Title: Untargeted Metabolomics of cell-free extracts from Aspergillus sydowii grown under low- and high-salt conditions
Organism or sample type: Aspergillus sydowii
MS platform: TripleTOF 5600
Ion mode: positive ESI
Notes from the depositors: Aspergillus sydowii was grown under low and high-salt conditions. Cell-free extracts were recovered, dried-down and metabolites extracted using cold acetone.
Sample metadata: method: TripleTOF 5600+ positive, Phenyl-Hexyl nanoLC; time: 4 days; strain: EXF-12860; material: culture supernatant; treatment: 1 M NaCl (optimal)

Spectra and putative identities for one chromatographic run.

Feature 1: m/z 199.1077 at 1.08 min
55.0568(0.6)
69.0715(6.0)
70.0665(1.2) <C4H8N+ (C5H7NO3 lost)>
71.0513(1.2)
83.0857(0.7)
111.0418(8.0)
111.1167(25.2) <C8H15+ (CN2O3 lost)>
121.0765(1.2) <C7H9N2+ (C2H6O3 lost)>
125.0704(4.3) <C6H9N2O+ (C3H6O2 lost)>
135.0918(0.9)
136.9296(1.4)
153.0676(0.6)
153.1020(11.6) <C8H13N2O+ (CH2O2 lost)>
155.0811(1.0)
157.0995(0.5)
157.9735(2.2)
163.0863(5.1) <C9H11N2O+ (2 H2O lost)>
171.0812(0.9)
171.1125(1.2) <C8H15N2O2+ (CO lost)>
181.0964(16.7) <C9H13N2O2+ (H2O lost)>
199.1075(100.0) <precursor>
Identity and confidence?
C9H15N2O3+; most likely C9H14N2O3 as [M+H]+. No structure assigned.

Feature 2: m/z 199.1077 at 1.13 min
69.0711(4.8) <C5H9+ (C4H6N2O3 lost)>
70.0666(1.1)
71.0505(0.9) <C4H7O+ (C5H8N2O2 lost)>
111.0422(7.1)
111.1165(21.1) <C8H15+ (CN2O3 lost)>
121.0749(0.9) <C7H9N2+ (C2H6O3 lost)>
125.0709(3.5) <C6H9N2O+ (C3H6O2 lost)>
135.0920(1.3) <C8H11N2+ (CH2O2 + H2O lost)>
136.9299(1.3)
153.1014(11.1) <C8H13N2O+ (CH2O2 lost)>
157.9743(1.5)
163.0853(4.2)
171.0815(0.9)
171.1143(0.6)
181.0966(15.9) <C9H13N2O2+ (H2O lost)>
199.1077(100.0) <precursor>
Best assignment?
C9H15N2O3+; most likely C9H14N2O3 as [M+H]+. No structure assigned.

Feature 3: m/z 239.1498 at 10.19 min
87.0424(0.6)
89.0599(23.1) <C4H9O2+ (C6H14O4 lost)>
123.0055(0.9)
133.0852(38.7) <C6H13O3+ (C4H10O3 lost)>
133.1068(0.5)
133.1624(0.9)
151.0360(0.8)
151.0978(3.6) <C6H15O4+ (C4H8O2 lost)>
177.1123(10.3) <C8H17O4+ (C2H6O2 lost)>
193.0444(1.9)
195.1279(4.4)
197.0740(0.6)
197.1294(0.5)
221.1384(2.1) <C10H21O5+ (H2O lost)>
239.1500(100.0) <precursor>
Annotation?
The ion is C10H23O6+. Likely class: Organooxygen compounds. Possibly formed in the source.

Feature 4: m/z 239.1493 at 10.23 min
87.0477(0.7)
89.0606(28.9) <C4H9O2+ (C6H14O4 lost)>
133.0861(42.2) <C6H13O3+ (C4H10O3 lost)>
151.0968(4.1) <C6H15O4+ (C4H8O2 lost)>
177.1132(11.0) <C8H17O4+ (C2H6O2 lost)>
193.0414(1.0)
195.1232(6.1) <C8H19O5+ (C2H4O lost)>
197.0773(1.1)
197.9333(0.7)
221.0843(1.0)
221.1423(2.0)
239.1509(100.0) <precursor>
What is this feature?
The ion is C10H23O6+. Likely class: Organooxygen compounds. Possibly formed in the source.

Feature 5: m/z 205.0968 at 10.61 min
120.0815(25.1) <C8H10N+ (C3H3NO2 lost)>
128.9475(1.0)
131.0495(2.9) <C9H7O+ (C2H6N2O lost)>
132.0827(6.8)
148.0770(2.2) <C9H10NO+ (C2H3NO lost)>
149.0214(2.1)
160.0768(3.8) <C10H10NO+ (CH3NO lost)>
177.1027(28.2) <C10H13N2O+ (CO lost)>
179.9539(0.5)
186.9903(0.8)
188.0782(1.0)
205.0992(100.0) <precursor>
Which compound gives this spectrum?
Tentative composition C11H13N2O2+. Likely class: Carboxylic acids and derivatives.

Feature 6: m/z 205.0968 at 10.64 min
120.0800(20.9) <C8H10N+ (C3H3NO2 lost)>
131.0463(2.2)
132.0804(7.3) <C9H10N+ (C2H3NO2 lost)>
141.9533(0.5)
148.0738(1.4)
149.0208(1.6)
159.1303(0.5)
160.0750(3.0) <C10H10NO+ (CH3NO lost)>
177.1020(19.3) <C10H13N2O+ (CO lost)>
188.0678(0.5)
205.0970(100.0) <precursor>
What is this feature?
Tentative composition C11H13N2O2+. Likely class: Carboxylic acids and derivatives.

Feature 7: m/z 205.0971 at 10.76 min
109.1068(0.6)
120.0810(23.4) <C8H10N+ (C3H3NO2 lost)>
131.0464(1.7)
132.0820(4.3) <C9H10N+ (C2H3NO2 lost)>
148.0768(1.7) <C9H10NO+ (C2H3NO lost)>
149.0262(2.8)
160.0755(3.3) <C10H10NO+ (CH3NO lost)>
177.1021(22.1) <C10H13N2O+ (CO lost)>
187.0828(0.8)
188.0739(0.9)
205.0975(100.0) <precursor>
Which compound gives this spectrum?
C11H13N2O2+; most likely C11H12N2O2 as [M+H]+. No structure assigned. Likely class: Carboxylic acids and derivatives.
Chance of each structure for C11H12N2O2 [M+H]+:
  O=C1CNC(=O)C(Cc2ccccc2)N1, p=0.08
  N-(2-oxo-4-phenylpyrrolidin-3-yl)formamide, O=CNC1C(=O)NCC1c1ccccc1, p=0.03
  none of these, p=0.89

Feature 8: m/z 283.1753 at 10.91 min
89.0602(31.5) <C4H9O2+ (*CCOCCO)>
107.0772(0.7)
131.0761(1.9)
133.0856(44.8) <C6H13O3+ (*CCOCCOCCO)>
151.0929(1.5)
177.1132(22.2) <C8H17O4+ (*CCOCCOCCOCCO)>
185.1309(5.2)
195.1223(5.1) <C8H19O5+ (*OCCOCCOCCOCCO)>
221.1360(1.3)
239.1523(7.0)
265.1534(1.4)
283.1743(100.0) <precursor>
What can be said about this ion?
Hexaethylene glycol, C12H26O7, [M+H]+, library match (level 2). SMILES OCCOCCOCCOCCOCCOCCO. Compound class: Organooxygen compounds.

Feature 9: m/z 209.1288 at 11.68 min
68.0506(2.9)
70.0657(1.1)
86.0946(3.9)
123.0022(1.1)
136.1165(1.2)
139.0362(5.8)
150.0695(1.2)
153.1376(16.2) <C9H17N2+ (C2O2 lost)>
163.0397(2.4)
163.0704(1.3)
164.0716(6.0) <C9H10NO2+ (C2H7N lost)>
167.0641(1.7)
167.0714(1.3)
181.1323(100.0) <C10H17N2O+ (CO lost)>
191.0354(2.8)
209.1281(39.7) <precursor>
Which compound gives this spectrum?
The ion is C11H17N2O2+. Likely class: Carboxylic acids and derivatives.

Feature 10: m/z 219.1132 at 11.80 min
120.0811(28.5) <C8H10N+ (C4H5NO2 lost)>
131.0431(1.0)
146.0970(3.4) <C10H12N+ (C2H3NO2 lost)>
148.0729(1.6)
173.0151(0.8)
174.0928(6.1) <C11H12NO+ (CH3NO lost)>
177.9959(1.4)
191.1191(19.6) <C11H15N2O+ (CO lost)>
203.1402(2.0)
219.1145(100.0) <precursor>
Annotation?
C12H15N2O2+; most likely C12H14N2O2 as [M+H]+. No structure assigned.
Chance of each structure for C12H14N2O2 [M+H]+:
  Cyclo(L-Phe-Ala), CC1NC(=O)C(Cc2ccccc2)NC1=O, p=0.48
  none of these, p=0.52

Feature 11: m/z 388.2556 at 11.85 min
89.0605(12.4) <C4H9O2+ (*CCOCCO)>
133.0860(28.2) <C6H13O3+ (*CCOCCOCCO)>
177.1125(17.5) <C8H17O4+ (*CCOCCOCCOCCO)>
216.1246(1.8)
221.1404(4.9)
239.1509(1.3)
265.1681(2.4)
283.1746(3.9)
327.2055(6.3)
353.2170(1.2)
355.0680(1.3)
371.2297(100.0) <C16H35O9+ (NH3 lost)>
What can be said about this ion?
Octaethylene glycol, OCCOCCOCCOCCOCCOCCOCCOCCO; C16H34O9, [M+NH4]+. No standard was run. Likely class: Organooxygen compounds.
Chance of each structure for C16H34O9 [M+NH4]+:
  Octaethylene glycol, OCCOCCOCCOCCOCCOCCOCCOCCO, p=0.91
  none of these, p=0.09

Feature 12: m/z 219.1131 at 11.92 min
120.0805(27.2) <C8H10N+ (C4H5NO2 lost)>
128.0568(0.6)
129.0737(0.5)
131.9799(0.6)
146.0972(3.3) <C10H12N+ (C2H3NO2 lost)>
148.0740(0.6)
173.0088(1.0)
174.0921(3.4) <C11H12NO+ (CH3NO lost)>
177.9908(1.3)
191.1185(18.3) <C11H15N2O+ (CO lost)>
201.1035(1.2) <C12H13N2O+ (H2O lost)>
203.1470(1.4)
219.1128(100.0) <precursor>
Best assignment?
C12H15N2O2+; most likely C12H14N2O2 as [M+H]+. No structure assigned.
Chance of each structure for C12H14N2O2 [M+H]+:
  Rogletimide, CCC1(c2ccncc2)CCC(=O)NC1=O, p=0.25
  Cyclo(L-Phe-Ala), CC1NC(=O)C(Cc2ccccc2)NC1=O, p=0.09
  none of these, p=0.66

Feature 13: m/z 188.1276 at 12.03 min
107.0829(1.1)
124.1128(2.5)
125.0978(5.0)
125.1042(1.7)
135.0764(6.4)
141.9569(4.6)
142.0986(1.1)
142.1234(5.5) <C8H16NO+ (CH2O2 lost)>
142.9548(3.9)
152.1076(21.1) <C9H14NO+ (2 H2O lost)>
153.0901(8.6) <C9H13O2+ (H2O + NH3 lost)>
170.1169(100.0) <C9H16NO2+ (H2O lost)>
188.1259(10.7)
Best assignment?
C9H18NO3+; most likely C9H17NO3 as [M+H]+. No structure assigned. Likely class: Fatty Acyls.
Chance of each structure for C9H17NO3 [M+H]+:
  8-amino-7-oxononanoic acid, CC(N)C(=O)CCCCCC(=O)O, p=0.28
  none of these, p=0.72

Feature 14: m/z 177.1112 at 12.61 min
61.0302(28.7)
61.0650(1.1)
89.0606(100.0) <C4H9O2+ (C4H8O2 lost)>
133.0104(1.1)
133.0504(3.2)
149.0258(2.3)
149.0440(8.8)
Identity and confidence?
The ion is C8H17O4+.

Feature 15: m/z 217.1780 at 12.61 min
55.0563(4.9)
69.0712(28.3) <C5H9+ (C7H16O3 lost)>
71.0511(3.2)
71.0848(4.4) <C5H11+ (C7H14O3 lost)>
83.0879(3.6)
89.0605(16.6)
91.0598(3.1)
111.0455(11.1)
111.1170(100.0) <C8H15+ (C4H10O3 lost)>
129.0701(18.2)
129.1275(72.5) <C8H17O+ (C4H8O2 lost)>
143.0897(3.9)
147.0733(7.9)
155.0677(33.0)
171.0493(3.4)
171.1129(11.2)
173.0806(44.4)
189.1685(7.1)
199.0990(12.0)
199.1445(2.7)
199.1678(30.9)
217.1786(10.2) <precursor>
Identity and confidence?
C12H25O3+; most likely C12H24O3 as [M+H]+. No structure assigned.
Chance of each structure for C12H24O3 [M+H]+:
  CC(C)C(=O)OCC(C)(C)C(O)C(C)C, p=0.20
  3-hydroxy-2,4,4-trimethylpentyl 2-methylpropanoate, CC(C)C(=O)OCC(C)C(O)C(C)(C)C, p=0.03
  Propanoic acid, 2-methyl-, 2-ethyl-3-hydroxyhexyl ester, CCCC(O)C(CC)COC(=O)C(C)C, p=0.03
  none of these, p=0.74

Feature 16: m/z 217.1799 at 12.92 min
57.0718(3.1)
69.0712(17.8) <C5H9+ (C7H16O3 lost)>
71.0494(4.0) <C4H7O+ (C8H18O2 lost)>
71.0834(3.3)
73.0642(6.0) <C4H9O+ (C8H16O2 lost)>
85.1049(4.1)
89.0591(12.9)
111.0461(11.2)
111.1175(100.0) <C8H15+ (C4H10O3 lost)>
129.0676(14.4)
129.0784(2.8)
129.1270(38.4) <C8H17O+ (C4H8O2 lost)>
143.0862(7.8)
147.0789(9.4)
155.0718(18.5)
159.0802(3.9)
172.1133(4.1)
173.0821(40.7)
199.0918(8.8)
199.1500(2.6)
199.1628(7.8)
199.1760(25.1)
What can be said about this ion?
C12H25O3+; most likely C12H24O3 as [M+H]+. No structure assigned.
Chance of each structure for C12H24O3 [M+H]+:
  CC(C)C(=O)OCC(C)(C)C(O)C(C)C, p=0.20
  3-hydroxy-2,4,4-trimethylpentyl 2-methylpropanoate, CC(C)C(=O)OCC(C)C(O)C(C)(C)C, p=0.03
  Propanoic acid, 2-methyl-, 2-ethyl-3-hydroxyhexyl ester, CCCC(O)C(CC)COC(=O)C(C)C, p=0.03
  none of these, p=0.74

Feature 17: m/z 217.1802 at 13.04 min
57.0743(3.5)
69.0712(26.8) <C5H9+ (C7H16O3 lost)>
89.0600(8.4)
111.0410(3.4)
111.1174(100.0) <C8H15+ (C4H10O3 lost)>
128.9459(3.9)
129.0702(20.2)
129.1279(39.4) <C8H17O+ (C4H8O2 lost)>
143.0733(3.8)
143.0853(3.3)
147.0765(7.7)
147.0897(5.9)
155.0711(24.2)
158.0022(5.8)
171.1222(5.6)
173.0801(35.9)
175.1066(3.6)
199.0941(7.4)
199.1084(8.3)
199.1596(14.2)
199.1741(20.1)
217.1767(16.9)
What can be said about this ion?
C12H25O3+; most likely C12H24O3 as [M+H]+. No structure assigned.
Chance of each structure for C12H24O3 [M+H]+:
  CC(C)C(=O)OCC(C)(C)C(O)C(C)C, p=0.20
  3-hydroxy-2,4,4-trimethylpentyl 2-methylpropanoate, CC(C)C(=O)OCC(C)C(O)C(C)(C)C, p=0.03
  Propanoic acid, 2-methyl-, 2-ethyl-3-hydroxyhexyl ester, CCCC(O)C(CC)COC(=O)C(C)C, p=0.03
  none of these, p=0.74

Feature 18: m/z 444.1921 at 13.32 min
112.0862(2.5) <C5H10N3+>
149.0978(3.7)
165.0907(1.4) <C10H13O2+>
169.1060(5.1) <C10H17S+>
172.1107(1.2)
173.0942(3.3)
186.1357(1.9) <C7H16N5O+>
197.1011(1.5)
202.1033(0.9)
213.0579(4.5) <C10H13O3S+>
214.1298(30.8) <C8H16N5O2+>
215.1127(2.9) <C8H15N4O3+>
272.1132(2.4) <C12H18NO6+ (C6H12N4S lost)>
277.0644(1.7)
294.0930(1.1)
324.1438(4.2)
369.1639(2.1)
369.1915(1.0)
387.1638(2.4)
426.1822(1.0)
427.1642(28.6) <C18H27N4O6S+ (NH3 lost)>
444.1945(100.0) <precursor>
What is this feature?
C18H30N5O6S+; most likely C18H29N5O6S as [M+H]+. No structure assigned. Likely class: Carboxylic acids and derivatives.

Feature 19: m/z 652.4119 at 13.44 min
87.0444(9.0) <C4H7O2+>
89.0607(47.0) <C4H9O2+>
131.0677(8.5)
133.0862(100.0) <C6H13O3+>
175.0958(13.8) <C8H15O4+>
177.1127(69.2) <C8H17O4+>
179.1284(1.7)
221.1403(14.3) <C10H21O5+>
245.1377(2.9)
265.1583(2.0)
265.1710(1.6)
309.1866(15.1)
327.2224(10.1)
353.2239(7.0)
363.0319(4.7)
397.2272(3.7)
408.1026(2.5)
441.2690(3.9)
547.3279(18.1)
591.3356(1.5)
635.3822(98.3)
635.4253(4.7)
Best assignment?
Formula C28H58O15, ion [M+NH4]+. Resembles HO-PEG14-OH (OCCOCCOCCOCCOCCOCCOCCOCCOCCOCCOCCOCCOCCOCCO) but not peak for peak; possibly an isomer.

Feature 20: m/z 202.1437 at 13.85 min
72.0833(8.9)
85.0614(1.5)
86.0978(14.3) <C5H12N+ (C5H8O3 lost)>
88.0368(1.6)
118.0857(20.9) <C5H12NO2+ (C5H8O lost)>
132.1013(12.7) <C6H14NO2+ (C4H6O lost)>
156.1022(100.0) <C8H14NO2+ (C2H6O lost)>
156.1371(21.8)
156.9750(3.5)
184.0874(1.5)
184.0959(9.4)
184.1312(15.4)
202.1452(45.4) <precursor>
Best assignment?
C10H20NO3+; most likely C10H19NO3 as [M+H]+. No structure assigned. Likely class: Carboxylic acids and derivatives.

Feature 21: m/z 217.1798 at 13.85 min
57.0744(4.2)
69.0701(27.0) <C5H9+ (C7H16O3 lost)>
85.1008(5.4) <C6H13+ (C6H12O3 lost)>
89.0571(7.5)
111.0445(4.8)
111.1158(100.0) <C8H15+ (C4H10O3 lost)>
125.0926(7.3)
129.0680(11.0)
129.0781(8.0)
129.0873(7.1)
129.1281(37.1) <C8H17O+ (C4H8O2 lost)>
145.9613(4.9)
147.0833(6.0)
155.0692(14.2)
158.0081(5.3)
159.0273(5.1)
171.0969(4.4)
173.0804(48.8)
199.0927(13.4)
199.1288(11.7)
199.1534(5.9)
199.1702(23.3) <C12H23O2+ (H2O lost)>
What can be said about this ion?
C12H25O3+; most likely C12H24O3 as [M+H]+. No structure assigned.
Chance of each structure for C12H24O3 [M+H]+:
  CC(C)C(=O)OCC(C)(C)C(O)C(C)C, p=0.20
  3-hydroxy-2,4,4-trimethylpentyl 2-methylpropanoate, CC(C)C(=O)OCC(C)C(O)C(C)(C)C, p=0.03
  Propanoic acid, 2-methyl-, 2-ethyl-3-hydroxyhexyl ester, CCCC(O)C(CC)COC(=O)C(C)C, p=0.03
  none of these, p=0.74

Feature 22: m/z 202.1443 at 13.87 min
57.0703(4.9) <C4H9+ (C6H11NO3 lost)>
71.0538(5.5)
72.0841(14.3)
85.0669(4.5)
86.0968(34.1) <C5H12N+ (C5H8O3 lost)>
118.0872(26.5) <C5H12NO2+ (C5H8O lost)>
132.1028(36.7) <C6H14NO2+ (C4H6O lost)>
143.9585(9.8)
156.1010(100.0) <C8H14NO2+ (C2H6O lost)>
156.1370(90.7)
156.9811(4.1)
184.1027(11.8)
184.1347(35.3) <C10H18NO2+ (H2O lost)>
202.1455(92.2) <precursor>
Identity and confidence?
C10H20NO3+; most likely C10H19NO3 as [M+H]+. No structure assigned. Likely class: Carboxylic acids and derivatives.

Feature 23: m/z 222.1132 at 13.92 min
57.0366(1.6)
120.0809(43.3) <C8H10N+ (C4H6O3 lost)>
149.0625(4.0)
166.0869(100.0) <C9H12NO2+ (C3H4O lost)>
176.1062(40.8) <C11H14NO+ (CH2O2 lost)>
180.9720(2.3)
194.1635(3.7)
204.0162(2.3)
204.1045(8.4)
222.1160(26.6)
Annotation?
[M+H]+ of C12H15NO3; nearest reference C(=O)(O)C(Cc1ccccc1)NC(=O)CC, or a close isomer.

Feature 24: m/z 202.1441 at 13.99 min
71.0499(6.5) <C4H7O+ (C6H13NO2 lost)>
86.0969(46.9) <C5H12N+ (C5H8O3 lost)>
90.0563(1.9)
132.1016(100.0) <C6H14NO2+ (C4H6O lost)>
133.9843(1.3)
138.9641(1.0)
155.9611(1.1)
156.1089(1.7)
156.1383(96.6) <C9H18NO+ (CH2O2 lost)>
156.1607(1.1)
157.0183(1.1)
157.8888(1.1)
158.1606(1.1)
160.9726(1.7)
167.1003(1.2)
184.1336(21.1) <C10H18NO2+ (H2O lost)>
202.1436(77.5) <precursor>
Annotation?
The ion is C10H20NO3+. Likely class: Carboxylic acids and derivatives.

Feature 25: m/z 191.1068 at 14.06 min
71.0515(1.9)
91.0547(3.2) <C7H7+ (C5H8O2 lost)>
105.0360(5.3)
121.0299(2.5)
121.0659(9.2) <C8H9O+ (C4H6O lost)>
131.0446(1.3)
131.0816(4.3)
131.0907(5.6)
133.0655(57.8) <C9H9O+ (C3H6O lost)>
135.0812(5.6) <C9H11O+ (C3H4O lost)>
145.0464(2.0)
145.1003(10.8) <C11H13+ (CH2O2 lost)>
145.1215(3.1)
146.1112(2.7)
173.0576(2.2)
173.0955(72.0) <C12H13O+ (H2O lost)>
173.1334(3.4)
191.1062(100.0) <precursor>
What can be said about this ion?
The ion is C12H15O2+.
